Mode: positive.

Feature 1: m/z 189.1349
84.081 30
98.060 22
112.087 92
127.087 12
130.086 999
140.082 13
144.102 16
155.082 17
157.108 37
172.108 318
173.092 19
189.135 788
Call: Ion C7H17N4O2+, likely [M+H]+ of C7H16N4O2; structure open. Class: Carboxylic acids and derivatives. Confidence 0.97. Retention time: 0.6 min.
Assigned peaks: 112.087 = C5H10N3+ loss of C2H7NO2; 130.086 = C6H12NO2+ loss of CH5N3; 172.108 = C7H14N3O2+ loss of NH3; 189.135 = precursor
Structure candidates for C7H16N4O2 [M+H]+, most likely first: Arginine methyl ester, COC(=O)C(N)CCCN=C(N)N (0.29); none of these (0.71)

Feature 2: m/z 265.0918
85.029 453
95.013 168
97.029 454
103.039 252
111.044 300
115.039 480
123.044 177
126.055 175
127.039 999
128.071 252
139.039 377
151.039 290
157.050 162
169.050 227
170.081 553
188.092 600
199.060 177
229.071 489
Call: Ion formula C10H17O8+; adduct and structure open. Confidence 1.00. Retention time: 1.0 min.
Assigned peaks: 85.029 = C4H5O2+; 95.013 = C5H3O2+; 97.029 = C5H5O2+; 103.039 = C4H7O3+; 111.044 = C6H7O2+; 115.039 = C5H7O3+; 123.044 = C7H7O2+; 127.039 = C6H7O3+; 139.039 = C7H7O3+; 151.039 = C8H7O3+; 157.050 = C7H9O4+; 169.050 = C8H9O4+ loss of C2H8O4; 199.060 = C9H11O5+ loss of CH6O3; 229.071 = C10H13O6+ loss of 2 H2O

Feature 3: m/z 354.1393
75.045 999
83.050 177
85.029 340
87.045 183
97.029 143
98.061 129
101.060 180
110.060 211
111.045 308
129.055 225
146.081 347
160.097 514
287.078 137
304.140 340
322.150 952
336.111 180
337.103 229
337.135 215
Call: Ion formula C13H24NO10+; adduct and structure open. Confidence 0.91. Retention time: 1.6 min.
Assigned peaks: 75.045 = C3H7O2+; 83.050 = C5H7O+; 85.029 = C4H5O2+; 87.045 = C4H7O2+; 97.029 = C5H5O2+; 101.060 = C5H9O2+; 111.045 = C6H7O2+; 129.055 = C6H9O3+; 160.097 = C7H14NO3+; 287.078 = C12H15O8+ loss of CH9NO2

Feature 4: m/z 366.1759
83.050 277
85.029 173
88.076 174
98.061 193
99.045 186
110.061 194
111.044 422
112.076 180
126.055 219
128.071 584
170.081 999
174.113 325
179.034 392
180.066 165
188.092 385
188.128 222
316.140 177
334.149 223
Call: Ion C15H28NO9+, likely [M+H]+ of C15H27NO9; structure open. Confidence 0.96. Retention time: 1.9 min.
Assigned peaks: 83.050 = C5H7O+; 85.029 = C4H5O2+; 88.076 = C4H10NO+; 98.061 = C5H8NO+; 99.045 = C5H7O2+; 110.061 = C6H8NO+; 111.044 = C6H7O2+; 112.076 = C6H10NO+; 126.055 = C6H8NO2+; 128.071 = C6H10NO2+; 170.081 = C8H12NO3+; 174.113 = C8H16NO3+; 179.034 = C9H7O4+; 180.066 = C9H10NO3+; 188.092 = C8H14NO4+; 188.128 = C9H18NO3+; 316.140 = C14H22NO7+ loss of CH6O2

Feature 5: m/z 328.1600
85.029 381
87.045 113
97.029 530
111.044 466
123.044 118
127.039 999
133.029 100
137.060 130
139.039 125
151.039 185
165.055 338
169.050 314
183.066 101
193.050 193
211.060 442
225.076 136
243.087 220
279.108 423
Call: Ion C12H26NO9+, likely [M+NH4]+ of C12H22O9; structure open. Confidence 0.93. Retention time: 2.0 min.
Assigned peaks: 85.029 = C4H5O2+; 87.045 = C4H7O2+; 97.029 = C5H5O2+; 111.044 = C6H7O2+; 123.044 = C7H7O2+; 127.039 = C6H7O3+; 133.029 = C8H5O2+; 137.060 = C8H9O2+; 139.039 = C7H7O3+; 151.039 = C8H7O3+; 165.055 = C9H9O3+; 169.050 = C8H9O4+; 183.066 = C9H11O4+; 211.060 = C10H11O5+; 225.076 = C11H13O5+; 243.087 = C11H15O6+ loss of CH11NO3; 279.108 = C11H19O8+ loss of CH7NO

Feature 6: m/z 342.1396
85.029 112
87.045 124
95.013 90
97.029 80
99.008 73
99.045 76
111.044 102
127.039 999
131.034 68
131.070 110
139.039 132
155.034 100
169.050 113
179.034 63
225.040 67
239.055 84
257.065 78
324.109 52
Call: Ion C12H24NO10+, likely [M+NH4]+ of C12H20O10; structure open. Confidence 0.94. Retention time: 2.1 min.
Assigned peaks: 85.029 = C4H5O2+; 87.045 = C4H7O2+; 95.013 = C5H3O2+; 97.029 = C5H5O2+; 99.008 = C4H3O3+; 99.045 = C5H7O2+; 111.044 = C6H7O2+; 127.039 = C6H7O3+; 131.034 = C5H7O4+; 131.070 = C6H11O3+; 139.039 = C7H7O3+; 155.034 = C7H7O4+; 169.050 = C8H9O4+; 179.034 = C9H7O4+; 225.040 = C10H9O6+; 239.055 = C11H11O6+

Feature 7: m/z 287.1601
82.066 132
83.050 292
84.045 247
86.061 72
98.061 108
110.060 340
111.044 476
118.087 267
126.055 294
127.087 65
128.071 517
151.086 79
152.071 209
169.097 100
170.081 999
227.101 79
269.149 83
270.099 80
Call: Ion formula C13H23N2O5+; adduct and structure open. Confidence 0.98. Retention time: 2.1 min.
Assigned peaks: 82.066 = C5H8N+; 83.050 = C5H7O+; 84.045 = C4H6NO+; 86.061 = C4H8NO+; 98.061 = C5H8NO+; 110.060 = C6H8NO+; 111.044 = C6H7O2+; 118.087 = C5H12NO2+; 126.055 = C6H8NO2+; 127.087 = C6H11N2O+; 128.071 = C6H10NO2+; 151.086 = C8H11N2O+; 152.071 = C8H10NO2+; 169.097 = C8H13N2O2+; 170.081 = C8H12NO3+

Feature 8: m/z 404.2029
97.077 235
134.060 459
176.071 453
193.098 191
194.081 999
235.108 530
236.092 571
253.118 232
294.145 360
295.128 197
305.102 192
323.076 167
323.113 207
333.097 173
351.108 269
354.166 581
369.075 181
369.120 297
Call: Ion formula C17H30N3O8+; adduct and structure open. Another ion of the same compound would help confirm this. Confidence 0.93. Retention time: 2.2 min.
Assigned peaks: 97.077 = C5H9N2+; 134.060 = C8H8NO+; 176.071 = C10H10NO2+; 193.098 = C10H13N2O2+; 194.081 = C10H12NO3+; 354.166 = C16H24N3O6+ loss of CH6O2

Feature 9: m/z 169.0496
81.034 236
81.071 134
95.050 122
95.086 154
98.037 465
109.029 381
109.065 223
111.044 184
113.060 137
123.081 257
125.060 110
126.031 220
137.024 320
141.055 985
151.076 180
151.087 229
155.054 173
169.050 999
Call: Ion formula C8H9O4+; adduct and structure open. Confidence 1.00. Retention time: 2.3 min.
Assigned peaks: 81.034 = C5H5O+ loss of C3H4O3; 81.071 = C6H9+ loss of C2O4; 95.050 = C6H7O+ loss of C2H2O3; 109.029 = C6H5O2+ loss of C2H4O2; 111.044 = C6H7O2+ loss of C2H2O2; 113.060 = C6H9O2+ loss of C2O2; 125.060 = C7H9O2+ loss of CO2; 126.031 = C6H6O3+•; 137.024 = C7H5O3+ loss of CH4O; 141.055 = C7H9O3+ loss of CO; 169.050 = precursor

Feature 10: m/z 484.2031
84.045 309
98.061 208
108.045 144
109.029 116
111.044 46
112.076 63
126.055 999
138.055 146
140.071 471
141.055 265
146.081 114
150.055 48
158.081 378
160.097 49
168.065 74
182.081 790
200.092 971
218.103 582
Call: Ion C19H34NO13+, likely [M+H]+ of C19H33NO13; structure open. Class: Organooxygen compounds. Confidence 0.97. Retention time: 2.3 min.
Assigned peaks: 84.045 = C4H6NO+; 98.061 = C5H8NO+; 108.045 = C6H6NO+; 109.029 = C6H5O2+; 111.044 = C6H7O2+; 112.076 = C6H10NO+; 126.055 = C6H8NO2+; 138.055 = C7H8NO2+; 140.071 = C7H10NO2+; 141.055 = C7H9O3+; 146.081 = C6H12NO3+; 150.055 = C8H8NO2+; 158.081 = C7H12NO3+; 160.097 = C7H14NO3+; 168.065 = C8H10NO3+; 182.081 = C9H12NO3+; 200.092 = C9H14NO4+; 218.103 = C9H16NO5+

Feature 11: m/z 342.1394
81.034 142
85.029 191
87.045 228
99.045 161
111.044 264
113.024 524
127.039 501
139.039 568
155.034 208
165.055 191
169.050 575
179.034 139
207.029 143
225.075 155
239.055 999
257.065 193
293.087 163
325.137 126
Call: Ion C12H24NO10+, likely [M+NH4]+ of C12H20O10; structure open. Confidence 0.90. Retention time: 2.4 min.
Assigned peaks: 81.034 = C5H5O+; 85.029 = C4H5O2+; 87.045 = C4H7O2+; 99.045 = C5H7O2+; 111.044 = C6H7O2+; 113.024 = C5H5O3+; 127.039 = C6H7O3+; 139.039 = C7H7O3+; 155.034 = C7H7O4+; 165.055 = C9H9O3+; 169.050 = C8H9O4+; 179.034 = C9H7O4+; 239.055 = C11H11O6+

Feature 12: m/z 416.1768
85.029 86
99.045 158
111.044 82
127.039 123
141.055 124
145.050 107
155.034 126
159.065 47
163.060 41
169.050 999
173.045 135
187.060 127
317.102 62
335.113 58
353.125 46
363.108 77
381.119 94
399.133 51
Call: Ion C15H30NO12+, likely [M+NH4]+ of C15H26O12; structure open. Confidence 0.97. Retention time: 2.5 min.
Assigned peaks: 85.029 = C4H5O2+; 99.045 = C5H7O2+; 111.044 = C6H7O2+; 127.039 = C6H7O3+; 141.055 = C7H9O3+; 145.050 = C6H9O4+; 155.034 = C7H7O4+; 159.065 = C7H11O4+; 163.060 = C6H11O5+; 169.050 = C8H9O4+; 173.045 = C7H9O5+; 187.060 = C8H11O5+

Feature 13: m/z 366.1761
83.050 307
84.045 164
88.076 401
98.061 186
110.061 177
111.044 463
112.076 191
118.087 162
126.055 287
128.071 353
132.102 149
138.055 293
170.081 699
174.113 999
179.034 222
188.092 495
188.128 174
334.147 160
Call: Ion C15H28NO9+, likely [M+H]+ of C15H27NO9; structure open. Class: Organooxygen compounds. Confidence 0.98. Retention time: 2.6 min.
Assigned peaks: 83.050 = C5H7O+; 84.045 = C4H6NO+; 88.076 = C4H10NO+; 98.061 = C5H8NO+; 110.061 = C6H8NO+; 111.044 = C6H7O2+; 112.076 = C6H10NO+; 118.087 = C5H12NO2+; 126.055 = C6H8NO2+; 128.071 = C6H10NO2+; 132.102 = C6H14NO2+; 138.055 = C7H8NO2+; 170.081 = C8H12NO3+; 174.113 = C8H16NO3+; 179.034 = C9H7O4+; 188.092 = C8H14NO4+; 188.128 = C9H18NO3+

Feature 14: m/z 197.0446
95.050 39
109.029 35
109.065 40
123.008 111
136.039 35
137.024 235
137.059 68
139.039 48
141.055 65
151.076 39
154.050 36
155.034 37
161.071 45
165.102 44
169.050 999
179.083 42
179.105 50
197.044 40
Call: Ion formula C9H9O5+; adduct and structure open. Confidence 0.99. Retention time: 2.6 min.
Assigned peaks: 109.065 = C7H9O+ loss of C2O4; 137.024 = C7H5O3+ loss of C2H4O2; 139.039 = C7H7O3+ loss of C2H2O2; 141.055 = C7H9O3+ loss of C2O2; 169.050 = C8H9O4+ loss of CO; 197.044 = precursor

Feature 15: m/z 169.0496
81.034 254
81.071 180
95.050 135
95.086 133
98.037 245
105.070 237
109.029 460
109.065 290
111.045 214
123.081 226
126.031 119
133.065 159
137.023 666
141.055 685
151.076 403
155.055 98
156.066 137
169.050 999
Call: Ion formula C8H9O4+; adduct and structure open. Confidence 0.99. Co-elutes with scan 14, which gives this ion as a fragment: possibly formed in the source. Retention time: 2.6 min.
Assigned peaks: 81.034 = C5H5O+ loss of C3H4O3; 81.071 = C6H9+ loss of C2O4; 95.050 = C6H7O+ loss of C2H2O3; 109.029 = C6H5O2+ loss of C2H4O2; 111.045 = C6H7O2+ loss of C2H2O2; 126.031 = C6H6O3+•; 137.023 = C7H5O3+ loss of CH4O; 141.055 = C7H9O3+ loss of CO; 169.050 = precursor

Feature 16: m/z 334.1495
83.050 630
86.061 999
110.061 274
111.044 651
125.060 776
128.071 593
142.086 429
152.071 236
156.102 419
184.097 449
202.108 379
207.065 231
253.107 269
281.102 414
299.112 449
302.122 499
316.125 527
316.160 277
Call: Ion formula C14H24NO8+; adduct and structure open. Confidence 0.91. Retention time: 2.7 min.
Assigned peaks: 83.050 = C5H7O+; 111.044 = C6H7O2+; 125.060 = C7H9O2+; 152.071 = C8H10NO2+; 156.102 = C8H14NO2+; 184.097 = C9H14NO3+; 202.108 = C9H16NO4+; 207.065 = C11H11O4+; 281.102 = C14H17O6+ loss of 2 H2O + NH3

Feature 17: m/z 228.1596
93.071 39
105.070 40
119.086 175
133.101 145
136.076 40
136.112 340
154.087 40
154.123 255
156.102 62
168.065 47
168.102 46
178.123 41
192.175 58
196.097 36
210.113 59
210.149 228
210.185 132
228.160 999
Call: Ion C12H22NO3+, likely [M+H]+ of C12H21NO3; structure open. Confidence 0.95. Retention time: 3.0 min.
Assigned peaks: 93.071 = C7H9+; 105.070 = C8H9+; 119.086 = C9H11+; 133.101 = C10H13+ loss of C2H9NO3; 136.112 = C9H14N+ loss of C3H8O3; 154.087 = C8H12NO2+ loss of C4H10O; 154.123 = C9H16NO+ loss of C3H6O2; 156.102 = C8H14NO2+ loss of C4H8O; 168.102 = C9H14NO2+ loss of C3H8O; 178.123 = C11H16NO+ loss of CH6O2; 210.149 = C12H20NO2+ loss of H2O; 228.160 = precursor

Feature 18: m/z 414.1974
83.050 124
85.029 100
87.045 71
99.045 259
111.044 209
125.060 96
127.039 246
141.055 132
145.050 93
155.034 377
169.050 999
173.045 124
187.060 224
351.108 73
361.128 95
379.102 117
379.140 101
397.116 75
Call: Ion C16H32NO11+, likely [M+NH4]+ of C16H28O11; structure open. Confidence 0.95. Retention time: 3.0 min.
Assigned peaks: 83.050 = C5H7O+; 85.029 = C4H5O2+; 87.045 = C4H7O2+; 99.045 = C5H7O2+; 111.044 = C6H7O2+; 125.060 = C7H9O2+; 127.039 = C6H7O3+; 141.055 = C7H9O3+; 145.050 = C6H9O4+; 155.034 = C7H7O4+; 169.050 = C8H9O4+; 173.045 = C7H9O5+; 187.060 = C8H11O5+

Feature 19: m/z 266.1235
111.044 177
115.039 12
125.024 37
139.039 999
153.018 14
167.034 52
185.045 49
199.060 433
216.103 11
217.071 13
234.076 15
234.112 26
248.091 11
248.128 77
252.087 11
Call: Ion C10H20NO7+, likely [M+NH4]+ of C10H16O7; structure open. Confidence 0.96. Retention time: 3.4 min.
Assigned peaks: 111.044 = C6H7O2+; 139.039 = C7H7O3+; 167.034 = C8H7O4+ loss of C2H13NO3; 185.045 = C8H9O5+ loss of C2H11NO2; 199.060 = C9H11O5+ loss of CH9NO2

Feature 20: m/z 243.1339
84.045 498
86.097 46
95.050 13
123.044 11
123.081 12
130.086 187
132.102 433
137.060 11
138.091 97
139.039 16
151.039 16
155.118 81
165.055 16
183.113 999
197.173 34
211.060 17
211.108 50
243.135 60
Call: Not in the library, but it fragments like Pyroglutamylvaline (CC(C)C(NC(=O)C1CCC(=O)N1)C(=O)O) offset by +14.0157 = +CH2. 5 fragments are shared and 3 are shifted. So [M+H]+ of C11H18N2O4. Likely change: one more CH2 (methylated form or homolog). The scaffold is a hypothesis. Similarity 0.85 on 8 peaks. Retention time: 3.7 min.
Assigned peaks: 84.045 = C4H6NO+; 86.097 = C5H12N+; 130.086 = C6H12NO2+; 132.102 = C6H14NO2+; 138.091 = C8H12NO+; 155.118 = C8H15N2O+ loss of C3H4O3; 183.113 = C9H15N2O2+ loss of C2H4O2; 211.108 = C10H15N2O3+ loss of CH4O; 243.135 = precursor

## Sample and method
Source given for the study: environmental samples
Acquired on: Q Exactive
Preparation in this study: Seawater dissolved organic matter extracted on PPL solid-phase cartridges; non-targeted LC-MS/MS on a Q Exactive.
Extract: PPL solid-phase extraction
Material: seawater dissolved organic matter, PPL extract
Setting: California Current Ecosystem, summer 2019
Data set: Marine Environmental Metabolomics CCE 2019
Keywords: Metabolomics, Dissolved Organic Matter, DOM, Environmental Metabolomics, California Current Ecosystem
